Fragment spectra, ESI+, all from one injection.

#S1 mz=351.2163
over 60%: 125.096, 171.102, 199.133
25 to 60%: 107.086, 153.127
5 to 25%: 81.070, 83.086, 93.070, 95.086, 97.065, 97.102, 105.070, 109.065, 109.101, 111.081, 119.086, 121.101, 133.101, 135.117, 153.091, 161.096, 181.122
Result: Likely formula C20H30O5 ([M+H]+, ion C20H31O5+). Estimated probability 0.74. It comes off at 700 s.
Peaks:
  81.070 = C6H9+
  83.086 = C6H11+
  93.070 = C7H9+
  95.086 = C7H11+
  97.065 = C6H9O+
  97.102 = C7H13+
  105.070 = C8H9+
  107.086 = C8H11+
  109.065 = C7H9O+
  109.101 = C8H13+
  111.081 = C7H11O+
  119.086 = C9H11+
  121.101 = C9H13+
  125.096 = C8H13O+
  133.101 = C10H13+
  135.117 = C10H15+
  153.091 = C9H13O2+
  153.127 = C10H17O+
  161.096 = C11H13O+
  171.102 = C9H15O3+
  181.122 = C11H17O2+
  199.133 = C11H19O3+

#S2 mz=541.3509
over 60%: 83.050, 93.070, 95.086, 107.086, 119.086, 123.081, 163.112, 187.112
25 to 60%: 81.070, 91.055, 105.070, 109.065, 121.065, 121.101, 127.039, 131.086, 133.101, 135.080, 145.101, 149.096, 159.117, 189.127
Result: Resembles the [M+H-2H2O]+ spectrum of Cucurbitacin IIb (CC(C)(O)CCC(=O)C(C)(O)C1C(O)CC2(C)C3CC=C4C(CC(O)C(O)C4(C)C)C3(C)C(=O)CC12C, m/z 485.3262); the precursor differs by +C3H4O. Ion formula C33H49O6+. Treat the relationship as a lead only. It comes off at 704 s.
Peaks:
  81.070 = C6H9+
  83.050 = C5H7O+
  91.055 = C7H7+
  93.070 = C7H9+
  95.086 = C7H11+
  105.070 = C8H9+
  107.086 = C8H11+
  109.065 = C7H9O+
  119.086 = C9H11+
  121.065 = C8H9O+
  121.101 = C9H13+
  123.081 = C8H11O+
  131.086 = C10H11+
  133.101 = C10H13+
  135.080 = C9H11O+
  145.101 = C11H13+
  149.096 = C10H13O+
  159.117 = C12H15+
  163.112 = C11H15O+
  187.112 = C13H15O+
  189.127 = C13H17O+

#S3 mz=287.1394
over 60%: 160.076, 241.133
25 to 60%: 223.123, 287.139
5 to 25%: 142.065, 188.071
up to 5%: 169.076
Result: The ion is C16H19N2O3+. Estimated probability 1.00. It comes off at 704 s.
Peaks:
  142.065 = C10H8N+
  160.076 = C10H10NO+
  169.076 = C11H9N2+
  188.071 = C11H10NO2+ (C5H9NO lost)
  223.123 = C15H15N2+ (CH2O2 + H2O lost)
  241.133 = C15H17N2O+ (CH2O2 lost)
  287.139 = C16H19N2O3+ precursor

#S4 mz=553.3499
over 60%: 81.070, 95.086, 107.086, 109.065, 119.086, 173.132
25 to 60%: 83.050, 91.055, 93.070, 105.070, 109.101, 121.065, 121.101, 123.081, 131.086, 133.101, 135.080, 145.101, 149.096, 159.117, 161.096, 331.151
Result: The ion is C34H49O6+. Estimated probability 0.93. It comes off at 708 s.
Peaks:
  81.070 = C6H9+
  83.050 = C5H7O+
  91.055 = C7H7+
  93.070 = C7H9+
  95.086 = C7H11+
  105.070 = C8H9+
  107.086 = C8H11+
  109.065 = C7H9O+
  109.101 = C8H13+
  119.086 = C9H11+
  121.065 = C8H9O+
  121.101 = C9H13+
  123.081 = C8H11O+
  131.086 = C10H11+
  133.101 = C10H13+
  135.080 = C9H11O+
  145.101 = C11H13+
  149.096 = C10H13O+
  159.117 = C12H15+
  161.096 = C11H13O+
  173.132 = C13H17+

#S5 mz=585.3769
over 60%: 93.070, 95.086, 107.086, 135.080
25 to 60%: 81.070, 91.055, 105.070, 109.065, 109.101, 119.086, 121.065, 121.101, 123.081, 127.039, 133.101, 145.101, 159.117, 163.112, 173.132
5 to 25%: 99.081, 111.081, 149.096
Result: Level 3: related to the [M+H]+ ion of Alisol C monoacetate, CC(=O)OC(CC(C)C1=C2CC(O)C3C4(C)CCC(=O)C(C)(C)C4CCC3(C)C2(C)CC1=O)C1OC1(C)C, with +C3H4O (+56.0262 Da). Ion C35H53O7+, neutral C35H52O7. The link is tentative. It comes off at 708 s.
Peaks:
  81.070 = C6H9+
  91.055 = C7H7+
  93.070 = C7H9+
  95.086 = C7H11+
  105.070 = C8H9+
  107.086 = C8H11+
  109.065 = C7H9O+
  109.101 = C8H13+
  111.081 = C7H11O+
  119.086 = C9H11+
  121.101 = C9H13+
  123.081 = C8H11O+
  133.101 = C10H13+
  135.080 = C9H11O+
  145.101 = C11H13+
  149.096 = C10H13O+
  159.117 = C12H15+
  163.112 = C11H15O+
  173.132 = C13H17+

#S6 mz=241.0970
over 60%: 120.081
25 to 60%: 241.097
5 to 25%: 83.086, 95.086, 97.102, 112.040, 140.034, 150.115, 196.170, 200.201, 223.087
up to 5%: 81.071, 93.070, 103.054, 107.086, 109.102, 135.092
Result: Tentative composition C14H13N2O2+. Estimated probability 0.65. It comes off at 715 s.
Candidates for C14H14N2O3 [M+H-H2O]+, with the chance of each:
  O=C(Nc1ccc(CCO)cc1)c1ncccc1O: 10%
  3-hydroxy-N-(2-hydroxy-2-phenylethyl)pyridine-2-carboxamide, O=C(NCC(O)c1ccccc1)c1ncccc1O: 5%
  not listed: 85%
Peaks:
  112.040 = C5H6NO2+
  120.081 = C8H10N+
  223.087 = C14H11N2O+ (H2O lost)
  241.097 = C14H13N2O2+ precursor

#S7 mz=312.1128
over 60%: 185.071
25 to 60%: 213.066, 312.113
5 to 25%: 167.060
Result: Likely formula C20H13N3O ([M+H]+, ion C20H14N3O+). Estimated probability 0.99. It comes off at 716 s.
Candidates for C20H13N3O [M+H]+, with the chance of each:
  (1H-Indol-3-yl)(9H-pyrido[3,4-b]indol-1-yl)methanone, O=C(c1c[nH]c2ccccc12)c1nccc2c1[nH]c1ccccc12: 16%
  Marinoquinoline F, O=C(c1c[nH]c2ccccc12)c1nc2ccccc2c2cc[nH]c12: 10%
  not listed: 74%
Peaks:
  167.060 = C11H7N2+
  185.071 = C11H9N2O+
  312.113 = C20H14N3O+ precursor

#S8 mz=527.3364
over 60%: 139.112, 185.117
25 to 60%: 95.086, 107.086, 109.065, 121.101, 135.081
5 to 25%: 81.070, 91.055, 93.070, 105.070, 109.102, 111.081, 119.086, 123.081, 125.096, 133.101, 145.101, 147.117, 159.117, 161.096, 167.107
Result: The ion is C32H47O6+. Estimated probability 0.99. It comes off at 717 s.
Peaks:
  81.070 = C6H9+
  91.055 = C7H7+
  93.070 = C7H9+
  95.086 = C7H11+
  105.070 = C8H9+
  107.086 = C8H11+
  109.065 = C7H9O+
  109.102 = C8H13+
  111.081 = C7H11O+
  119.086 = C9H11+
  121.101 = C9H13+
  123.081 = C8H11O+
  125.096 = C8H13O+
  133.101 = C10H13+
  135.081 = C9H11O+
  139.112 = C9H15O+
  145.101 = C11H13+
  147.117 = C11H15+
  159.117 = C12H15+
  161.096 = C11H13O+
  167.107 = C10H15O2+
  185.117 = C10H17O3+

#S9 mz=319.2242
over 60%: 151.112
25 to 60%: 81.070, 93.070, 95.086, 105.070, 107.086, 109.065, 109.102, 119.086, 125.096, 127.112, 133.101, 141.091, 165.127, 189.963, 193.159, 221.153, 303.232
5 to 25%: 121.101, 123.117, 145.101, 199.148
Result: The ion is C18H32NaO3+. This ion alone may not settle the call. Estimated probability 0.96. It comes off at 719 s.
Peaks:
  81.070 = C6H9+
  93.070 = C7H9+
  95.086 = C7H11+
  105.070 = C8H9+
  107.086 = C8H11+
  109.065 = C7H9O+
  109.102 = C8H13+
  119.086 = C9H11+
  121.101 = C9H13+
  123.117 = C9H15+
  125.096 = C8H13O+
  127.112 = C8H15O+
  133.101 = C10H13+
  141.091 = C8H13O2+
  145.101 = C11H13+
  151.112 = C10H15O+
  165.127 = C11H17O+
  193.159 = C13H21O+
  199.148 = C15H19+
  221.153 = C14H21O2+ (C4H11NaO lost)

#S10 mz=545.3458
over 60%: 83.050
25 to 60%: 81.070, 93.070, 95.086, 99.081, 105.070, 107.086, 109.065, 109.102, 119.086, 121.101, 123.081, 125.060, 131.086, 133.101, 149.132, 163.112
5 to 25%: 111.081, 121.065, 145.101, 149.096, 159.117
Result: Level 3: related to the [M+H-H2O]+ ion of Cucurbitacin IIb, CC(C)(O)CCC(=O)C(C)(O)C1C(O)CC2(C)C3CC=C4C(CC(O)C(O)C4(C)C)C3(C)C(=O)CC12C, with +C2H2O (+42.0106 Da). Ion formula C32H49O7+. Treat the relationship as a lead only. It comes off at 720 s.
Peaks:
  81.070 = C6H9+
  83.050 = C5H7O+
  93.070 = C7H9+
  95.086 = C7H11+
  105.070 = C8H9+
  107.086 = C8H11+
  109.065 = C7H9O+
  109.102 = C8H13+
  111.081 = C7H11O+
  119.086 = C9H11+
  121.065 = C8H9O+
  121.101 = C9H13+
  123.081 = C8H11O+
  125.060 = C7H9O2+
  131.086 = C10H11+
  133.101 = C10H13+
  145.101 = C11H13+
  149.096 = C10H13O+
  159.117 = C12H15+
  163.112 = C11H15O+

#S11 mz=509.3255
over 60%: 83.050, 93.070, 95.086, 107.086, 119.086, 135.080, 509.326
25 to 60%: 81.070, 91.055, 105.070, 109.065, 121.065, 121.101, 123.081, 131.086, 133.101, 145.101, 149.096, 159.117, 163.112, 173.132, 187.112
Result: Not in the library, but it fragments like a known compound (C#CCOC(=O)C1(C)CCC2(C)CCC3(C)C(=C2C1)CC(=O)C1C2(C)CCC(OC(C)=O)C(C)(C)C2CCC13C) offset by -42.0470 = -C3H6. So [M+H]+ of C32H44O5. The link is tentative. It comes off at 722 s.
Peaks:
  81.070 = C6H9+
  83.050 = C5H7O+
  91.055 = C7H7+
  93.070 = C7H9+
  95.086 = C7H11+
  105.070 = C8H9+
  107.086 = C8H11+
  109.065 = C7H9O+
  119.086 = C9H11+
  121.065 = C8H9O+
  121.101 = C9H13+
  123.081 = C8H11O+
  131.086 = C10H11+
  133.101 = C10H13+
  135.080 = C9H11O+
  145.101 = C11H13+
  149.096 = C10H13O+
  159.117 = C12H15+
  173.132 = C13H17+
  509.326 = C32H45O5+ precursor

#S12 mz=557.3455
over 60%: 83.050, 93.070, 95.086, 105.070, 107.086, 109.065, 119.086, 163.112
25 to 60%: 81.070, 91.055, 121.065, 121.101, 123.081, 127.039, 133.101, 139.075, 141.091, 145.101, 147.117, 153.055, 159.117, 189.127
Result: The ion is C33H49O7+. Estimated probability 0.93. It comes off at 723 s.
Peaks:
  81.070 = C6H9+
  83.050 = C5H7O+
  91.055 = C7H7+
  93.070 = C7H9+
  95.086 = C7H11+
  105.070 = C8H9+
  107.086 = C8H11+
  109.065 = C7H9O+
  119.086 = C9H11+
  121.065 = C8H9O+
  121.101 = C9H13+
  123.081 = C8H11O+
  127.039 = C6H7O3+
  133.101 = C10H13+
  139.075 = C8H11O2+
  141.091 = C8H13O2+
  145.101 = C11H13+
  147.117 = C11H15+
  153.055 = C8H9O3+
  159.117 = C12H15+
  163.112 = C11H15O+
  189.127 = C13H17O+

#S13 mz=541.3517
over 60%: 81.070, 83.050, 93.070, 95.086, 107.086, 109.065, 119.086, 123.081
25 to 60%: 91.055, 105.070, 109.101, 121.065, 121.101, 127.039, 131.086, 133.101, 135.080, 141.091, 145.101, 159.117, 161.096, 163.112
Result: Level 3: related to the [M+H-2H2O]+ ion of Cucurbitacin IIb, CC(C)(O)CCC(=O)C(C)(O)C1C(O)CC2(C)C3CC=C4C(CC(O)C(O)C4(C)C)C3(C)C(=O)CC12C, with +C3H4O (+56.0262 Da). Ion formula C33H49O6+. The formula is firmer than the structure. It comes off at 724 s.
Peaks:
  81.070 = C6H9+
  83.050 = C5H7O+
  91.055 = C7H7+
  93.070 = C7H9+
  95.086 = C7H11+
  105.070 = C8H9+
  107.086 = C8H11+
  109.065 = C7H9O+
  109.101 = C8H13+
  119.086 = C9H11+
  121.065 = C8H9O+
  121.101 = C9H13+
  123.081 = C8H11O+
  131.086 = C10H11+
  133.101 = C10H13+
  135.080 = C9H11O+
  145.101 = C11H13+
  159.117 = C12H15+
  161.096 = C11H13O+
  163.112 = C11H15O+

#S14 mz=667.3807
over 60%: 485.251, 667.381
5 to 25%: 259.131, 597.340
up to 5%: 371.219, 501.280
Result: Likely formula C37H56O9 ([M+Na]+, ion C37H56NaO9+). Estimated probability 0.97. It comes off at 733 s.
Peaks:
  259.131 = C14H20NaO3+
  371.219 = C21H32NaO4+
  485.251 = C26H38NaO7+
  597.340 = C33H50NaO8+ (C4H6O lost)
  667.381 = C37H56NaO9+ precursor

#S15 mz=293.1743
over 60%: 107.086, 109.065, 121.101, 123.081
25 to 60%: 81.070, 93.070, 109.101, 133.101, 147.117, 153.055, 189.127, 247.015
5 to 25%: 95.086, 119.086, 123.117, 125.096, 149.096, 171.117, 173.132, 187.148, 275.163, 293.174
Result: The ion is C17H25O4+. Estimated probability 0.99. It comes off at 738 s.
Peaks:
  81.070 = C6H9+
  93.070 = C7H9+
  95.086 = C7H11+
  107.086 = C8H11+
  109.065 = C7H9O+
  109.101 = C8H13+
  119.086 = C9H11+
  121.101 = C9H13+
  123.081 = C8H11O+
  123.117 = C9H15+
  125.096 = C8H13O+
  133.101 = C10H13+
  147.117 = C11H15+
  149.096 = C10H13O+
  153.055 = C8H9O3+
  171.117 = C13H15+
  173.132 = C13H17+
  187.148 = C14H19+
  189.127 = C13H17O+
  293.174 = C17H25O4+ precursor

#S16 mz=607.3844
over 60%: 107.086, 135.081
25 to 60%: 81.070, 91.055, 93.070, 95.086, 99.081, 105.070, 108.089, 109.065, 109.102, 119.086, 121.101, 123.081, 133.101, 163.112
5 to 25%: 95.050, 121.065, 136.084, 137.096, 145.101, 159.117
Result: Tentative composition C34H55O9+. Estimated probability 0.77. It comes off at 741 s.
Peaks:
  81.070 = C6H9+
  91.055 = C7H7+
  93.070 = C7H9+
  95.050 = C6H7O+
  95.086 = C7H11+
  99.081 = C6H11O+
  105.070 = C8H9+
  107.086 = C8H11+
  109.065 = C7H9O+
  109.102 = C8H13+
  119.086 = C9H11+
  121.065 = C8H9O+
  121.101 = C9H13+
  123.081 = C8H11O+
  133.101 = C10H13+
  135.081 = C9H11O+
  137.096 = C9H13O+
  145.101 = C11H13+
  159.117 = C12H15+
  163.112 = C11H15O+

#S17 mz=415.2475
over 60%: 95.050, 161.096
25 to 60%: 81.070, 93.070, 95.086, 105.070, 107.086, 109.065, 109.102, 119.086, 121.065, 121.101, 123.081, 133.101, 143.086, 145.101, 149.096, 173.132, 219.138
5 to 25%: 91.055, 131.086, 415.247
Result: Level 3: related to the [M+H]+ ion of Atranone B, COC1=C(C(C)C)C2CC=C(C)C3OC(C)(O)C4C(=O)OC(=C(C)CCC2(C)OC1=O)C34, with -O2 (-31.9898 Da). That gives C25H34O5 ([M+H]+). The scaffold is a hypothesis. It comes off at 742 s.
Peaks:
  81.070 = C6H9+
  91.055 = C7H7+
  93.070 = C7H9+
  95.050 = C6H7O+
  95.086 = C7H11+
  105.070 = C8H9+
  107.086 = C8H11+
  109.065 = C7H9O+
  109.102 = C8H13+
  119.086 = C9H11+
  121.065 = C8H9O+
  121.101 = C9H13+
  123.081 = C8H11O+
  131.086 = C10H11+
  133.101 = C10H13+
  143.086 = C11H11+
  145.101 = C11H13+
  149.096 = C10H13O+
  161.096 = C11H13O+
  415.247 = C25H35O5+ precursor

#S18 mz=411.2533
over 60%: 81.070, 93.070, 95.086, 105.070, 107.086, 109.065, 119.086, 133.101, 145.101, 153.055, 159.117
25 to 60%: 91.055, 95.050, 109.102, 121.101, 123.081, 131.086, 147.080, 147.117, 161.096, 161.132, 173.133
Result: The ion is C26H35O4+. Estimated probability 0.99. It comes off at 745 s.
Peaks:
  81.070 = C6H9+
  91.055 = C7H7+
  93.070 = C7H9+
  95.050 = C6H7O+
  95.086 = C7H11+
  105.070 = C8H9+
  107.086 = C8H11+
  109.065 = C7H9O+
  109.102 = C8H13+
  119.086 = C9H11+
  121.101 = C9H13+
  123.081 = C8H11O+
  131.086 = C10H11+
  133.101 = C10H13+
  145.101 = C11H13+
  147.080 = C10H11O+
  147.117 = C11H15+
  153.055 = C8H9O3+
  159.117 = C12H15+
  161.096 = C11H13O+
  161.132 = C12H17+
  173.133 = C13H17+

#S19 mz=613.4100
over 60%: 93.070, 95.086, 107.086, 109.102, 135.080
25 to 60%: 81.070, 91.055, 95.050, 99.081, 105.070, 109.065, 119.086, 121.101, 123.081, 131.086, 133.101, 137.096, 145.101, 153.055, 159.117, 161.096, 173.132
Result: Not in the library, but it fragments like carbenoxolone (CC1(C(=O)O)CCC2(C)CCC3(C)C(=CC(=O)C4C5(C)CCC(OC(=O)CCC(=O)O)C(C)(C)C5CCC43C)C2C1) offset by +42.0470 = +C3H6. That gives C37H56O7 ([M+H]+). The scaffold is a hypothesis. It comes off at 746 s.
Peaks:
  81.070 = C6H9+
  91.055 = C7H7+
  93.070 = C7H9+
  95.050 = C6H7O+
  95.086 = C7H11+
  105.070 = C8H9+
  107.086 = C8H11+
  109.065 = C7H9O+
  109.102 = C8H13+
  119.086 = C9H11+
  121.101 = C9H13+
  123.081 = C8H11O+
  131.086 = C10H11+
  133.101 = C10H13+
  135.080 = C9H11O+
  137.096 = C9H13O+
  145.101 = C11H13+
  159.117 = C12H15+
  161.096 = C11H13O+
  173.132 = C13H17+

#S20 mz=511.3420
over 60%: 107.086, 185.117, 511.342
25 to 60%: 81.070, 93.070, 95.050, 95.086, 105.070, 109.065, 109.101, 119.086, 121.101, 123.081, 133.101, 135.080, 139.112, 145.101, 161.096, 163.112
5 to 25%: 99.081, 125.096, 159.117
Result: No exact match. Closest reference: Cucurbitacin IIb, CC(C)(O)CCC(=O)C(C)(O)C1C(O)CC2(C)C3CC=C4C(CC(O)C(O)C4(C)C)C3(C)C(=O)CC12C ([M+H-2H2O]+ 485.3262), shifted by +26.0157 (+C2H2). That gives C32H47O5+. The scaffold is a hypothesis. It comes off at 750 s.
Peaks:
  81.070 = C6H9+
  93.070 = C7H9+
  95.050 = C6H7O+
  95.086 = C7H11+
  105.070 = C8H9+
  107.086 = C8H11+
  109.065 = C7H9O+
  109.101 = C8H13+
  119.086 = C9H11+
  121.101 = C9H13+
  123.081 = C8H11O+
  133.101 = C10H13+
  135.080 = C9H11O+
  139.112 = C9H15O+
  145.101 = C11H13+
  159.117 = C12H15+
  161.096 = C11H13O+
  163.112 = C11H15O+
  511.342 = C32H47O5+ precursor

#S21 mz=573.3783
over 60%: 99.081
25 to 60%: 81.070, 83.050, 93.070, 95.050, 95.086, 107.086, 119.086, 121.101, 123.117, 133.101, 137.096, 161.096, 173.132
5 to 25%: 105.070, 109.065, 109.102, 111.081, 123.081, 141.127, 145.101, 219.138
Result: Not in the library, but it fragments like carbenoxolone (CC1(C(=O)O)CCC2(C)CCC3(C)C(=CC(=O)C4C5(C)CCC(OC(=O)CCC(=O)O)C(C)(C)C5CCC43C)C2C1) offset by +2.0157 = +H2. So [M+H]+ of C34H52O7. The link is tentative. It comes off at 750 s.
Peaks:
  81.070 = C6H9+
  83.050 = C5H7O+
  93.070 = C7H9+
  95.050 = C6H7O+
  95.086 = C7H11+
  105.070 = C8H9+
  107.086 = C8H11+
  109.065 = C7H9O+
  109.102 = C8H13+
  111.081 = C7H11O+
  119.086 = C9H11+
  121.101 = C9H13+
  123.081 = C8H11O+
  123.117 = C9H15+
  133.101 = C10H13+
  137.096 = C9H13O+
  141.127 = C9H17O+
  145.101 = C11H13+
  161.096 = C11H13O+
  173.132 = C13H17+

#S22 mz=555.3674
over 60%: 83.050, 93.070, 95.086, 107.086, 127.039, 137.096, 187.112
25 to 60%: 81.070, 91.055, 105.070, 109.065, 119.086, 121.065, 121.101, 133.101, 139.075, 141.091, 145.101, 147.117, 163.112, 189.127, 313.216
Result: The ion is C34H51O6+. Estimated probability 0.96. It comes off at 751 s.
Peaks:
  81.070 = C6H9+
  83.050 = C5H7O+
  91.055 = C7H7+
  93.070 = C7H9+
  95.086 = C7H11+
  105.070 = C8H9+
  107.086 = C8H11+
  109.065 = C7H9O+
  119.086 = C9H11+
  121.065 = C8H9O+
  121.101 = C9H13+
  127.039 = C6H7O3+
  133.101 = C10H13+
  137.096 = C9H13O+
  139.075 = C8H11O2+
  141.091 = C8H13O2+
  145.101 = C11H13+
  147.117 = C11H15+
  163.112 = C11H15O+
  187.112 = C13H15O+
  189.127 = C13H17O+
  313.216 = C21H29O2+

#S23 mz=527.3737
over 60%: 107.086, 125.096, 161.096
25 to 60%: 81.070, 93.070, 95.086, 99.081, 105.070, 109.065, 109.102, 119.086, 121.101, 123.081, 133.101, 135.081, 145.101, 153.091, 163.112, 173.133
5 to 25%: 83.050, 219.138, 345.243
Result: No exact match. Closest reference: Enoxolone, CC1(C(=O)O)CCC2(C)CCC3(C)C(=C2C1)CC(=O)C1C2(C)CCC(O)C(C)(C)C2CCC13C ([M+H]+ 471.3469), shifted by +56.0262 (+C3H4O). So [M+H]+ of C33H50O5. The formula is firmer than the structure. It comes off at 753 s.
Peaks:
  81.070 = C6H9+
  83.050 = C5H7O+
  93.070 = C7H9+
  95.086 = C7H11+
  105.070 = C8H9+
  107.086 = C8H11+
  109.065 = C7H9O+
  109.102 = C8H13+
  119.086 = C9H11+
  121.101 = C9H13+
  123.081 = C8H11O+
  125.096 = C8H13O+
  133.101 = C10H13+
  135.081 = C9H11O+
  145.101 = C11H13+
  153.091 = C9H13O2+
  161.096 = C11H13O+
  163.112 = C11H15O+
  173.133 = C13H17+

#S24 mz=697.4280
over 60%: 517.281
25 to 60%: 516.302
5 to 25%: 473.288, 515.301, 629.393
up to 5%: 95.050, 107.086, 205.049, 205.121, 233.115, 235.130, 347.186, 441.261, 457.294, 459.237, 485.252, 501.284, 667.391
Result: Not annotated. It comes off at 754 s.

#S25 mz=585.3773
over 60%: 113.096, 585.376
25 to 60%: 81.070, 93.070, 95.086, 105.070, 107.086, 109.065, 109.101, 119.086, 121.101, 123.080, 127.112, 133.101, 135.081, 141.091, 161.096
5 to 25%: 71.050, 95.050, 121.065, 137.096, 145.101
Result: The ion is C35H53O7+. Estimated probability 0.99. It comes off at 755 s.
Peaks:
  71.050 = C4H7O+
  81.070 = C6H9+
  93.070 = C7H9+
  95.050 = C6H7O+
  95.086 = C7H11+
  105.070 = C8H9+
  107.086 = C8H11+
  109.065 = C7H9O+
  109.101 = C8H13+
  113.096 = C7H13O+
  119.086 = C9H11+
  121.065 = C8H9O+
  121.101 = C9H13+
  123.080 = C8H11O+
  127.112 = C8H15O+
  133.101 = C10H13+
  135.081 = C9H11O+
  137.096 = C9H13O+
  141.091 = C8H13O2+
  145.101 = C11H13+
  161.096 = C11H13O+
  585.376 = C35H53O7+ precursor

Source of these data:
Species: Streptomyces scabies
Acquired on: Q Exactive
Medium: MYM
Extract: methanol
Genotype: wild type
Dataset: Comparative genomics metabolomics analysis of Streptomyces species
Tags: Clavulanic acid, Streptomyces, Microbial metabolomics
Repository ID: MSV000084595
